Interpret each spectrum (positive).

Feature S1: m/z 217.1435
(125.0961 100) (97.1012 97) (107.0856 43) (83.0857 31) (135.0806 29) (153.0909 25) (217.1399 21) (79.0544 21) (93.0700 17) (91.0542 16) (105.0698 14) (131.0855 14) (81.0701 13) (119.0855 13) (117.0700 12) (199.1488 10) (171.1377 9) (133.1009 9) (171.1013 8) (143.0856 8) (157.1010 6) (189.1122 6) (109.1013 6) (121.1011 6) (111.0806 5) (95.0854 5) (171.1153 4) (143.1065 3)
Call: The ion is C11H21O4+. (p = 1.00). Retention time: 725 s.
Peaks:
- 189.1122 = C9H17O4+
- 171.1377 = C10H19O2+
- 171.1013 = C9H15O3+
- 153.0909 = C9H13O2+
- 135.0806 = C9H11O+
- 133.1009 = C10H13+
- 131.0855 = C10H11+
- 125.0961 = C8H13O+
- 121.1011 = C9H13+
- 119.0855 = C9H11+
- 117.0700 = C9H9+
- 111.0806 = C7H11O+
- 109.1013 = C8H13+
- 107.0856 = C8H11+
- 105.0698 = C8H9+
- 97.1012 = C7H13+
- 95.0854 = C7H11+
- 93.0700 = C7H9+
- 91.0542 = C7H7+
- 83.0857 = C6H11+
- 81.0701 = C6H9+
- 79.0544 = C6H7+

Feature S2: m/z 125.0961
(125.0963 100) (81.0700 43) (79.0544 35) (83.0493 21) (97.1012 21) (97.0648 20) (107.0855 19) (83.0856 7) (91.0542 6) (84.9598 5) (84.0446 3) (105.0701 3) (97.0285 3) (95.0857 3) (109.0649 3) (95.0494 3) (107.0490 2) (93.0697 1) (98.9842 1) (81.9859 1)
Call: The ion is C8H13O+. Possibly formed in the source. (p = 1.00). Retention time: 725 s.
Peaks:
- 125.0963 = C8H13O+ (precursor)
- 109.0649 = C7H9O+
- 107.0855 = C8H11+
- 97.1012 = C7H13+
- 97.0648 = C6H9O+
- 95.0857 = C7H11+
- 95.0494 = C6H7O+
- 91.0542 = C7H7+
- 83.0856 = C6H11+
- 83.0493 = C5H7O+
- 81.0700 = C6H9+
- 79.0544 = C6H7+

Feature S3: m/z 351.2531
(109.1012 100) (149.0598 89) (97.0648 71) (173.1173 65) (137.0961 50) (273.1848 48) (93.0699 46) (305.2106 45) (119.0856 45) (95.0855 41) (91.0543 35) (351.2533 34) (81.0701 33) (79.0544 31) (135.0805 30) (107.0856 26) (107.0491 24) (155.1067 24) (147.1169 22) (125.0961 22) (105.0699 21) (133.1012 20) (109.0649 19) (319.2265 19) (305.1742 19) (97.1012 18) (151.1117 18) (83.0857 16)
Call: The ion is C21H35O4+. (p = 1.00). Retention time: 727 s.
Peaks:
- 351.2533 = C21H35O4+ (precursor)
- 319.2265 = C20H31O3+
- 305.2106 = C19H29O3+
- 273.1848 = C18H25O2+
- 173.1173 = C9H17O3+
- 155.1067 = C9H15O2+
- 151.1117 = C10H15O+
- 149.0598 = C9H9O2+
- 147.1169 = C11H15+
- 137.0961 = C9H13O+
- 135.0805 = C9H11O+
- 133.1012 = C10H13+
- 125.0961 = C8H13O+
- 119.0856 = C9H11+
- 109.1012 = C8H13+
- 109.0649 = C7H9O+
- 107.0856 = C8H11+
- 107.0491 = C7H7O+
- 105.0699 = C8H9+
- 97.1012 = C7H13+
- 97.0648 = C6H9O+
- 95.0855 = C7H11+
- 93.0699 = C7H9+
- 91.0543 = C7H7+
- 83.0857 = C6H11+
- 81.0701 = C6H9+
- 79.0544 = C6H7+

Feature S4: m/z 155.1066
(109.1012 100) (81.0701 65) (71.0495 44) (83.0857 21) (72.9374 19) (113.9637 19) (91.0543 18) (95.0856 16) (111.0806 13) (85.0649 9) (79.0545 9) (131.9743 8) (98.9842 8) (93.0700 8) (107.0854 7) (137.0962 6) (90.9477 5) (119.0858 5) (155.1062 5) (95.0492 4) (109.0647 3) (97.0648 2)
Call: The ion is C9H15O2+. (p = 1.00). Retention time: 727 s.
Peaks:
- 155.1062 = C9H15O2+ (precursor)
- 137.0962 = C9H13O+
- 119.0858 = C9H11+
- 111.0806 = C7H11O+
- 109.1012 = C8H13+
- 107.0854 = C8H11+
- 95.0856 = C7H11+
- 93.0700 = C7H9+
- 91.0543 = C7H7+
- 85.0649 = C5H9O+
- 83.0857 = C6H11+
- 81.0701 = C6H9+
- 79.0545 = C6H7+
- 71.0495 = C4H7O+

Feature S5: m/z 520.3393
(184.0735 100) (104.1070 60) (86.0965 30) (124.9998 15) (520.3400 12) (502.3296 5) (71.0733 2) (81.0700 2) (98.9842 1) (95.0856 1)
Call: lysophosphatidylcholine; LPC 18:2; C26H50NO7P; [M+H]+. Retention time: 728 s.
Peaks:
- 520.3400 = C26H51NO7P+ (precursor)
- 502.3296 = C26H49NO6P+
- 184.0735 = C5H15NO4P+
- 124.9998 = C2H6O4P+
- 104.1070 = C5H14NO+
- 86.0965 = C5H12N+

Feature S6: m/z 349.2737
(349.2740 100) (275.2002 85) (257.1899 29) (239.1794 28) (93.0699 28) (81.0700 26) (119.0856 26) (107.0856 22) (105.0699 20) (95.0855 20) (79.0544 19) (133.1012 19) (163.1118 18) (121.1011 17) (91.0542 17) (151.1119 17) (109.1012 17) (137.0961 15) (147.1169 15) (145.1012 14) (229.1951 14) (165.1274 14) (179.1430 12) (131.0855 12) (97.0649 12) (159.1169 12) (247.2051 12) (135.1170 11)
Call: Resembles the [M+H-2H2O]+ spectrum of FA 18:2;O3 (m/z 293.2111); the precursor differs by +C4H8. That gives C22H37O3+. Most simply C4H8 more (longer chain), position undetermined. The formula is firmer than the structure. Retention time: 728 s.
Peaks:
- 349.2740 = C22H37O3+ (precursor)
- 275.2002 = C18H27O2+
- 247.2051 = C17H27O+
- 229.1951 = C17H25+
- 179.1430 = C12H19O+
- 165.1274 = C11H17O+
- 163.1118 = C11H15O+
- 159.1169 = C12H15+
- 151.1119 = C10H15O+
- 147.1169 = C11H15+
- 145.1012 = C11H13+
- 137.0961 = C9H13O+
- 135.1170 = C10H15+
- 133.1012 = C10H13+
- 131.0855 = C10H11+
- 121.1011 = C9H13+
- 119.0856 = C9H11+
- 109.1012 = C8H13+
- 107.0856 = C8H11+
- 105.0699 = C8H9+
- 97.0649 = C6H9O+
- 95.0855 = C7H11+
- 93.0699 = C7H9+
- 91.0542 = C7H7+
- 81.0700 = C6H9+
- 79.0544 = C6H7+

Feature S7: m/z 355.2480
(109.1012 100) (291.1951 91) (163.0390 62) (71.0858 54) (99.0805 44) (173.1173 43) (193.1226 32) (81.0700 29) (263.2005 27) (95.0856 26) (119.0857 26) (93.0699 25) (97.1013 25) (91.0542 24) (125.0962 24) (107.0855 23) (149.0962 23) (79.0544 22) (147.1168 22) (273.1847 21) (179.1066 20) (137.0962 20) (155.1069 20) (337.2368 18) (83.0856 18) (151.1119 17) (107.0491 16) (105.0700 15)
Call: C20H35O5+; most likely C20H34O5 as [M+H]+. No structure assigned. (p = 0.91). Retention time: 730 s.
Peaks:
- 337.2368 = C20H33O4+
- 291.1951 = C18H27O3+
- 273.1847 = C18H25O2+
- 263.2005 = C17H27O2+
- 193.1226 = C12H17O2+
- 179.1066 = C11H15O2+
- 173.1173 = C9H17O3+
- 163.0390 = C9H7O3+
- 155.1069 = C9H15O2+
- 151.1119 = C10H15O+
- 149.0962 = C10H13O+
- 147.1168 = C11H15+
- 137.0962 = C9H13O+
- 125.0962 = C8H13O+
- 119.0857 = C9H11+
- 109.1012 = C8H13+
- 107.0855 = C8H11+
- 107.0491 = C7H7O+
- 105.0700 = C8H9+
- 99.0805 = C6H11O+
- 97.1013 = C7H13+
- 95.0856 = C7H11+
- 93.0699 = C7H9+
- 91.0542 = C7H7+
- 83.0856 = C6H11+
- 81.0700 = C6H9+
- 79.0544 = C6H7+
- 71.0858 = C5H11+

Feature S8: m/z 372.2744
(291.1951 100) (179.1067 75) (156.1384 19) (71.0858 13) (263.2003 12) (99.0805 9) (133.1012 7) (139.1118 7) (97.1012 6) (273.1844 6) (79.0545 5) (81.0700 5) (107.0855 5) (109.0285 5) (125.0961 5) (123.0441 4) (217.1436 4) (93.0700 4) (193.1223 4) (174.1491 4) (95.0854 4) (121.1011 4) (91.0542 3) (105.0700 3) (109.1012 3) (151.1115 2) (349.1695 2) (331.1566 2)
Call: Best ion formula, uncertain: C20H38NO5+. (p = 0.87). Retention time: 732 s.
Peaks:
- 291.1951 = C18H27O3+
- 273.1844 = C18H25O2+
- 263.2003 = C17H27O2+
- 217.1436 = C11H21O4+
- 193.1223 = C12H17O2+
- 179.1067 = C11H15O2+
- 174.1491 = C9H20NO2+
- 156.1384 = C9H18NO+
- 139.1118 = C9H15O+
- 133.1012 = C10H13+
- 125.0961 = C8H13O+
- 123.0441 = C7H7O2+
- 109.0285 = C6H5O2+
- 107.0855 = C8H11+
- 99.0805 = C6H11O+
- 97.1012 = C7H13+
- 93.0700 = C7H9+
- 81.0700 = C6H9+
- 79.0545 = C6H7+
- 71.0858 = C5H11+

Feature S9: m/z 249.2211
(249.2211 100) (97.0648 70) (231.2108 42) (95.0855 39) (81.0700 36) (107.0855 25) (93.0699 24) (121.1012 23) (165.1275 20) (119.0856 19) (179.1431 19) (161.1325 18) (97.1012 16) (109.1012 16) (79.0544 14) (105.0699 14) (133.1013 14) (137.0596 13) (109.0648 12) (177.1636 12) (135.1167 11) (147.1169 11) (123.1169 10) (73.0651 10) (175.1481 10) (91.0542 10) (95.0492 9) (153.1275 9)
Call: The ion is C17H29O+. (p = 0.99). Retention time: 736 s.
Peaks:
- 249.2211 = C17H29O+ (precursor)
- 231.2108 = C17H27+
- 179.1431 = C12H19O+
- 177.1636 = C13H21+
- 175.1481 = C13H19+
- 165.1275 = C11H17O+
- 161.1325 = C12H17+
- 153.1275 = C10H17O+
- 147.1169 = C11H15+
- 135.1167 = C10H15+
- 133.1013 = C10H13+
- 123.1169 = C9H15+
- 121.1012 = C9H13+
- 119.0856 = C9H11+
- 109.1012 = C8H13+
- 109.0648 = C7H9O+
- 107.0855 = C8H11+
- 105.0699 = C8H9+
- 97.1012 = C7H13+
- 97.0648 = C6H9O+
- 95.0855 = C7H11+
- 95.0492 = C6H7O+
- 93.0699 = C7H9+
- 91.0542 = C7H7+
- 81.0700 = C6H9+
- 79.0544 = C6H7+
- 73.0651 = C4H9O+

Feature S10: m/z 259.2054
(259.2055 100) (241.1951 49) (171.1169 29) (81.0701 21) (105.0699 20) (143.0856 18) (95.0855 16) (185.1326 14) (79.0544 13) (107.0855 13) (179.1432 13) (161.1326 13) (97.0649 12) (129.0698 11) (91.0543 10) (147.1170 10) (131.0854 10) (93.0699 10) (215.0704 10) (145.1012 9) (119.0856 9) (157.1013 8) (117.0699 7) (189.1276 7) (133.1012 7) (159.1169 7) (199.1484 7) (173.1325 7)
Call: The ion is C18H27O+. (p = 1.00). Retention time: 736 s.
Peaks:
- 259.2055 = C18H27O+ (precursor)
- 241.1951 = C18H25+
- 199.1484 = C15H19+
- 189.1276 = C13H17O+
- 185.1326 = C14H17+
- 179.1432 = C12H19O+
- 173.1325 = C13H17+
- 171.1169 = C13H15+
- 161.1326 = C12H17+
- 159.1169 = C12H15+
- 157.1013 = C12H13+
- 147.1170 = C11H15+
- 145.1012 = C11H13+
- 143.0856 = C11H11+
- 133.1012 = C10H13+
- 131.0854 = C10H11+
- 129.0698 = C10H9+
- 119.0856 = C9H11+
- 117.0699 = C9H9+
- 107.0855 = C8H11+
- 105.0699 = C8H9+
- 97.0649 = C6H9O+
- 95.0855 = C7H11+
- 93.0699 = C7H9+
- 91.0543 = C7H7+
- 81.0701 = C6H9+
- 79.0544 = C6H7+

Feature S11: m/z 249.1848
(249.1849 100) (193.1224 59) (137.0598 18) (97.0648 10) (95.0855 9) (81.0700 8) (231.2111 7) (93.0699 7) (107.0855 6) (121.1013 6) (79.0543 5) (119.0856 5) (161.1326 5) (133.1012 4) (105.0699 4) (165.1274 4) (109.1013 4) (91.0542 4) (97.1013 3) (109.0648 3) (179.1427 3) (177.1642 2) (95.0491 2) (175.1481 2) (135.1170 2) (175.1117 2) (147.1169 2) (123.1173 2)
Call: C16H25O2+; most likely C16H24O2 as [M+H]+. No structure assigned. (p = 0.90). Retention time: 739 s.
Peaks:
- 249.1849 = C16H25O2+ (precursor)
- 193.1224 = C12H17O2+
- 179.1427 = C12H19O+
- 177.1642 = C13H21+
- 175.1481 = C13H19+
- 165.1274 = C11H17O+
- 161.1326 = C12H17+
- 137.0598 = C8H9O2+
- 135.1170 = C10H15+
- 133.1012 = C10H13+
- 121.1013 = C9H13+
- 119.0856 = C9H11+
- 109.1013 = C8H13+
- 109.0648 = C7H9O+
- 107.0855 = C8H11+
- 105.0699 = C8H9+
- 97.1013 = C7H13+
- 97.0648 = C6H9O+
- 95.0855 = C7H11+
- 95.0491 = C6H7O+
- 93.0699 = C7H9+
- 91.0542 = C7H7+
- 81.0700 = C6H9+
- 79.0543 = C6H7+

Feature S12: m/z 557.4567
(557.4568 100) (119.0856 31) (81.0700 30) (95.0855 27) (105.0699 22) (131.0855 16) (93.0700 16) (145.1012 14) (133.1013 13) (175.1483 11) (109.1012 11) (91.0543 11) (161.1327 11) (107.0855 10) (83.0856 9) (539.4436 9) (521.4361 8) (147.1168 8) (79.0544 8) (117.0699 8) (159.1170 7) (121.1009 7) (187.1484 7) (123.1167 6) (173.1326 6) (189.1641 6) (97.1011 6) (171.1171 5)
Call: Best ion formula, uncertain: C36H61O4+. (p = 0.70). Retention time: 740 s.
Peaks:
- 557.4568 = C36H61O4+ (precursor)
- 521.4361 = C36H57O2+
- 189.1641 = C14H21+
- 187.1484 = C14H19+
- 175.1483 = C13H19+
- 173.1326 = C13H17+
- 171.1171 = C13H15+
- 161.1327 = C12H17+
- 159.1170 = C12H15+
- 147.1168 = C11H15+
- 145.1012 = C11H13+
- 133.1013 = C10H13+
- 131.0855 = C10H11+
- 123.1167 = C9H15+
- 121.1009 = C9H13+
- 119.0856 = C9H11+
- 117.0699 = C9H9+
- 109.1012 = C8H13+
- 107.0855 = C8H11+
- 105.0699 = C8H9+
- 97.1011 = C7H13+
- 95.0855 = C7H11+
- 93.0700 = C7H9+
- 91.0543 = C7H7+
- 83.0856 = C6H11+
- 81.0700 = C6H9+
- 79.0544 = C6H7+

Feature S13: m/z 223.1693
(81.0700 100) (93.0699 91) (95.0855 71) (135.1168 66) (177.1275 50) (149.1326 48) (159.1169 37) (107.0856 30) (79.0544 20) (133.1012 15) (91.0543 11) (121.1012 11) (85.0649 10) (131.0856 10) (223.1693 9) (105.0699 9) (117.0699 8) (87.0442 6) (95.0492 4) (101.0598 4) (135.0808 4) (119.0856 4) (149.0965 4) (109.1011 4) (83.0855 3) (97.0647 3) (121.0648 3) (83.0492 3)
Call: The ion is C14H23O2+. (p = 1.00). Retention time: 744 s.
Peaks:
- 223.1693 = C14H23O2+ (precursor)
- 177.1275 = C12H17O+
- 159.1169 = C12H15+
- 149.1326 = C11H17+
- 135.1168 = C10H15+
- 133.1012 = C10H13+
- 121.1012 = C9H13+
- 117.0699 = C9H9+
- 107.0856 = C8H11+
- 105.0699 = C8H9+
- 95.0855 = C7H11+
- 95.0492 = C6H7O+
- 93.0699 = C7H9+
- 91.0543 = C7H7+
- 87.0442 = C4H7O2+
- 85.0649 = C5H9O+
- 81.0700 = C6H9+
- 79.0544 = C6H7+

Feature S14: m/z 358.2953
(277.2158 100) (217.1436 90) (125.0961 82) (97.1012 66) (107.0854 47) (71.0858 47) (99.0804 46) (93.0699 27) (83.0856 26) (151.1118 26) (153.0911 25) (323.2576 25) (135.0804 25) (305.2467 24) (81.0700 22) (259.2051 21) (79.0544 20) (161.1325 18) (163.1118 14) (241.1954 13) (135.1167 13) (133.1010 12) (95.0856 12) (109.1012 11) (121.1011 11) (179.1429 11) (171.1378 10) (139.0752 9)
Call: Best ion formula, uncertain: C20H40NO4+. (p = 0.56). Retention time: 745 s.
Peaks:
- 323.2576 = C20H35O3+
- 305.2467 = C20H33O2+
- 277.2158 = C18H29O2+
- 259.2051 = C18H27O+
- 241.1954 = C18H25+
- 217.1436 = C11H21O4+
- 179.1429 = C12H19O+
- 171.1378 = C10H19O2+
- 163.1118 = C11H15O+
- 161.1325 = C12H17+
- 153.0911 = C9H13O2+
- 151.1118 = C10H15O+
- 139.0752 = C8H11O2+
- 135.1167 = C10H15+
- 135.0804 = C9H11O+
- 133.1010 = C10H13+
- 125.0961 = C8H13O+
- 121.1011 = C9H13+
- 109.1012 = C8H13+
- 107.0854 = C8H11+
- 99.0804 = C6H11O+
- 97.1012 = C7H13+
- 95.0856 = C7H11+
- 93.0699 = C7H9+
- 83.0856 = C6H11+
- 81.0700 = C6H9+
- 79.0544 = C6H7+
- 71.0858 = C5H11+

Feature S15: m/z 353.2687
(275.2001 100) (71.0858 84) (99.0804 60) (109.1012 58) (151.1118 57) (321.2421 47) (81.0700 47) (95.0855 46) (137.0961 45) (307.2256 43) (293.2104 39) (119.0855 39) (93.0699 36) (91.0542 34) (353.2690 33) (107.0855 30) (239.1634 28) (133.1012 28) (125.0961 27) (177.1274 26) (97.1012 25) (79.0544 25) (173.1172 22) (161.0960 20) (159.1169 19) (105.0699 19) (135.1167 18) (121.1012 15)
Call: Best ion formula, uncertain: C21H37O4+. (p = 0.88). Retention time: 745 s.
Peaks:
- 353.2690 = C21H37O4+ (precursor)
- 321.2421 = C20H33O3+
- 307.2256 = C19H31O3+
- 293.2104 = C18H29O3+
- 275.2001 = C18H27O2+
- 239.1634 = C14H23O3+
- 177.1274 = C12H17O+
- 173.1172 = C9H17O3+
- 161.0960 = C11H13O+
- 159.1169 = C12H15+
- 151.1118 = C10H15O+
- 137.0961 = C9H13O+
- 135.1167 = C10H15+
- 133.1012 = C10H13+
- 125.0961 = C8H13O+
- 121.1012 = C9H13+
- 119.0855 = C9H11+
- 109.1012 = C8H13+
- 107.0855 = C8H11+
- 105.0699 = C8H9+
- 99.0804 = C6H11O+
- 97.1012 = C7H13+
- 95.0855 = C7H11+
- 93.0699 = C7H9+
- 91.0542 = C7H7+
- 81.0700 = C6H9+
- 79.0544 = C6H7+
- 71.0858 = C5H11+

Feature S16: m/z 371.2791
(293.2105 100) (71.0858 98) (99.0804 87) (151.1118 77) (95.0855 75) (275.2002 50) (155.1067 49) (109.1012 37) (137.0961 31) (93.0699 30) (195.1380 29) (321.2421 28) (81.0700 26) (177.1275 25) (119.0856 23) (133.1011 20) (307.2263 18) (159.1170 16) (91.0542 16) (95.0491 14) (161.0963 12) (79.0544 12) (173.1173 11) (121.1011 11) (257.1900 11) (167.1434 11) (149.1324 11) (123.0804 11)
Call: C21H39O5+; most likely C21H38O5 as [M+H]+. No structure assigned. (p = 0.87). Retention time: 745 s.
Peaks:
- 321.2421 = C20H33O3+
- 307.2263 = C19H31O3+
- 293.2105 = C18H29O3+
- 275.2002 = C18H27O2+
- 257.1900 = C18H25O+
- 195.1380 = C12H19O2+
- 177.1275 = C12H17O+
- 173.1173 = C9H17O3+
- 167.1434 = C11H19O+
- 161.0963 = C11H13O+
- 159.1170 = C12H15+
- 155.1067 = C9H15O2+
- 151.1118 = C10H15O+
- 149.1324 = C11H17+
- 137.0961 = C9H13O+
- 133.1011 = C10H13+
- 123.0804 = C8H11O+
- 121.1011 = C9H13+
- 119.0856 = C9H11+
- 109.1012 = C8H13+
- 99.0804 = C6H11O+
- 95.0855 = C7H11+
- 95.0491 = C6H7O+
- 93.0699 = C7H9+
- 91.0542 = C7H7+
- 81.0700 = C6H9+
- 79.0544 = C6H7+
- 71.0858 = C5H11+

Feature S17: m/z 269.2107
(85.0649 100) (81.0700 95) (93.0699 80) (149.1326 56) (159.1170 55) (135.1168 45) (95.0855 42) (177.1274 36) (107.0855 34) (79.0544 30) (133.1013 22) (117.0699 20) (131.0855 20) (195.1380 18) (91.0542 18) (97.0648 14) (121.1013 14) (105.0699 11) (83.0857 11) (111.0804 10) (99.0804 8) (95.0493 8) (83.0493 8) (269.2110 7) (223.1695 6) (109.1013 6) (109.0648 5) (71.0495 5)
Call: Best ion formula, uncertain: C16H29O3+. (p = 0.86). Retention time: 746 s.
Peaks:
- 269.2110 = C16H29O3+ (precursor)
- 223.1695 = C14H23O2+
- 195.1380 = C12H19O2+
- 149.1326 = C11H17+
- 135.1168 = C10H15+
- 133.1013 = C10H13+
- 131.0855 = C10H11+
- 121.1013 = C9H13+
- 117.0699 = C9H9+
- 111.0804 = C7H11O+
- 109.1013 = C8H13+
- 109.0648 = C7H9O+
- 107.0855 = C8H11+
- 105.0699 = C8H9+
- 99.0804 = C6H11O+
- 97.0648 = C6H9O+
- 95.0855 = C7H11+
- 95.0493 = C6H7O+
- 93.0699 = C7H9+
- 91.0542 = C7H7+
- 85.0649 = C5H9O+
- 83.0857 = C6H11+
- 83.0493 = C5H7O+
- 81.0700 = C6H9+
- 79.0544 = C6H7+
- 71.0495 = C4H7O+

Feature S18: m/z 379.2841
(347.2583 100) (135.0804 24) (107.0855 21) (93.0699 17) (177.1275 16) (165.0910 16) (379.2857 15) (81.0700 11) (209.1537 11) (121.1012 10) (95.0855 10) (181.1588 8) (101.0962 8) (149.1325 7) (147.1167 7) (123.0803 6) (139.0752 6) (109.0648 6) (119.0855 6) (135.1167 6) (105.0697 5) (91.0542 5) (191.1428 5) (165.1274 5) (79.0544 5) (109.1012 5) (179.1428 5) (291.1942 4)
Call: The ion is C23H39O4+. (p = 0.99). Retention time: 746 s.
Peaks:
- 379.2857 = C23H39O4+ (precursor)
- 347.2583 = C22H35O3+
- 209.1537 = C13H21O2+
- 191.1428 = C13H19O+
- 181.1588 = C12H21O+
- 179.1428 = C12H19O+
- 177.1275 = C12H17O+
- 165.1274 = C11H17O+
- 165.0910 = C10H13O2+
- 149.1325 = C11H17+
- 147.1167 = C11H15+
- 139.0752 = C8H11O2+
- 135.1167 = C10H15+
- 135.0804 = C9H11O+
- 123.0803 = C8H11O+
- 121.1012 = C9H13+
- 119.0855 = C9H11+
- 109.1012 = C8H13+
- 109.0648 = C7H9O+
- 107.0855 = C8H11+
- 105.0697 = C8H9+
- 101.0962 = C6H13O+
- 95.0855 = C7H11+
- 93.0699 = C7H9+
- 91.0542 = C7H7+
- 81.0700 = C6H9+
- 79.0544 = C6H7+

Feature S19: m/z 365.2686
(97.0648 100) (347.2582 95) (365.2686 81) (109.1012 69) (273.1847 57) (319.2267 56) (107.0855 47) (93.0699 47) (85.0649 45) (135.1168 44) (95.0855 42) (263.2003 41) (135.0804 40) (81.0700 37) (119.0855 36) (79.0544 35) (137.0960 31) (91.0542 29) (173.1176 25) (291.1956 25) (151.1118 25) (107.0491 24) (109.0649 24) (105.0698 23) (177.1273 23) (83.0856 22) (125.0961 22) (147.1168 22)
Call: The ion is C22H37O4+. (p = 0.94). Retention time: 747 s.
Peaks:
- 365.2686 = C22H37O4+ (precursor)
- 347.2582 = C22H35O3+
- 319.2267 = C20H31O3+
- 291.1956 = C18H27O3+
- 263.2003 = C17H27O2+
- 177.1273 = C12H17O+
- 173.1176 = C9H17O3+
- 151.1118 = C10H15O+
- 147.1168 = C11H15+
- 137.0960 = C9H13O+
- 135.1168 = C10H15+
- 135.0804 = C9H11O+
- 125.0961 = C8H13O+
- 119.0855 = C9H11+
- 109.1012 = C8H13+
- 109.0649 = C7H9O+
- 107.0855 = C8H11+
- 107.0491 = C7H7O+
- 105.0698 = C8H9+
- 97.0648 = C6H9O+
- 95.0855 = C7H11+
- 93.0699 = C7H9+
- 91.0542 = C7H7+
- 85.0649 = C5H9O+
- 83.0856 = C6H11+
- 81.0700 = C6H9+
- 79.0544 = C6H7+

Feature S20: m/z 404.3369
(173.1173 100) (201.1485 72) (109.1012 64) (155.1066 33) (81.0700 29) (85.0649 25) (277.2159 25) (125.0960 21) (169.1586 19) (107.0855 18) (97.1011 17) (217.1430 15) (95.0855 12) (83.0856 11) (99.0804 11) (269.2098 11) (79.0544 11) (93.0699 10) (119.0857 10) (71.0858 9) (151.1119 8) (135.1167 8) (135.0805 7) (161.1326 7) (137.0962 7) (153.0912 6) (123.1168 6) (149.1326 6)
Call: C22H46NO5+; most likely C22H42O5 as [M+NH4]+. No structure assigned. (p = 0.90). Retention time: 747 s.
Peaks:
- 217.1430 = C11H21O4+
- 201.1485 = C11H21O3+
- 173.1173 = C9H17O3+
- 169.1586 = C11H21O+
- 161.1326 = C12H17+
- 155.1066 = C9H15O2+
- 153.0912 = C9H13O2+
- 151.1119 = C10H15O+
- 149.1326 = C11H17+
- 137.0962 = C9H13O+
- 135.1167 = C10H15+
- 135.0805 = C9H11O+
- 125.0960 = C8H13O+
- 123.1168 = C9H15+
- 119.0857 = C9H11+
- 109.1012 = C8H13+
- 107.0855 = C8H11+
- 99.0804 = C6H11O+
- 97.1011 = C7H13+
- 95.0855 = C7H11+
- 93.0699 = C7H9+
- 85.0649 = C5H9O+
- 83.0856 = C6H11+
- 81.0700 = C6H9+
- 79.0544 = C6H7+
- 71.0858 = C5H11+

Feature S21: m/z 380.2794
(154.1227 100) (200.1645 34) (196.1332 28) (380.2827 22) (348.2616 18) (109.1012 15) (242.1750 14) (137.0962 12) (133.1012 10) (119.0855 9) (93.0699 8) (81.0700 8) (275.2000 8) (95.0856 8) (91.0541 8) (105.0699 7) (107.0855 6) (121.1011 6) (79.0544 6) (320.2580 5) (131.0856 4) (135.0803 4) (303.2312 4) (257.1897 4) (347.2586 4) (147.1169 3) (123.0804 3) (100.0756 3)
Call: The ion is C22H38NO4+. (p = 0.98). Retention time: 747 s.
Peaks:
- 380.2827 = C22H38NO4+ (precursor)
- 320.2580 = C20H34NO2+
- 275.2000 = C18H27O2+
- 242.1750 = C13H24NO3+
- 200.1645 = C11H22NO2+
- 196.1332 = C11H18NO2+
- 154.1227 = C9H16NO+
- 137.0962 = C9H13O+
- 135.0803 = C9H11O+
- 133.1012 = C10H13+
- 131.0856 = C10H11+
- 121.1011 = C9H13+
- 119.0855 = C9H11+
- 109.1012 = C8H13+
- 107.0855 = C8H11+
- 105.0699 = C8H9+
- 95.0856 = C7H11+
- 93.0699 = C7H9+
- 91.0541 = C7H7+
- 81.0700 = C6H9+
- 79.0544 = C6H7+

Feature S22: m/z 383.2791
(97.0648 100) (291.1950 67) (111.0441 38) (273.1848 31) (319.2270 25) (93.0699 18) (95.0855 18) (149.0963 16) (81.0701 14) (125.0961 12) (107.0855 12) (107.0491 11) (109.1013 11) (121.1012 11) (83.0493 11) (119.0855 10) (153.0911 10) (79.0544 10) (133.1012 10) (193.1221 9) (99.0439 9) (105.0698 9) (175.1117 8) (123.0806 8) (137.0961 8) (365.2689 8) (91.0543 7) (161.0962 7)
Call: The ion is C22H39O5+. (p = 0.98). Retention time: 747 s.
Peaks:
- 365.2689 = C22H37O4+
- 319.2270 = C20H31O3+
- 193.1221 = C12H17O2+
- 175.1117 = C12H15O+
- 161.0962 = C11H13O+
- 153.0911 = C9H13O2+
- 149.0963 = C10H13O+
- 137.0961 = C9H13O+
- 133.1012 = C10H13+
- 125.0961 = C8H13O+
- 123.0806 = C8H11O+
- 121.1012 = C9H13+
- 119.0855 = C9H11+
- 111.0441 = C6H7O2+
- 109.1013 = C8H13+
- 107.0855 = C8H11+
- 107.0491 = C7H7O+
- 105.0698 = C8H9+
- 99.0439 = C5H7O2+
- 97.0648 = C6H9O+
- 95.0855 = C7H11+
- 93.0699 = C7H9+
- 91.0543 = C7H7+
- 83.0493 = C5H7O+
- 81.0701 = C6H9+
- 79.0544 = C6H7+

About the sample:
Organism listed for the study: Solanum lycopersicum
Instrument: Q Exactive
Preparation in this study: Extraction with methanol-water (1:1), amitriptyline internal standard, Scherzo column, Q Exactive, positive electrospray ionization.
Extract: methanol-water (1:1)
Method: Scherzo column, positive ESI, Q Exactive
Project: Tomato Endophyte Positive Mode
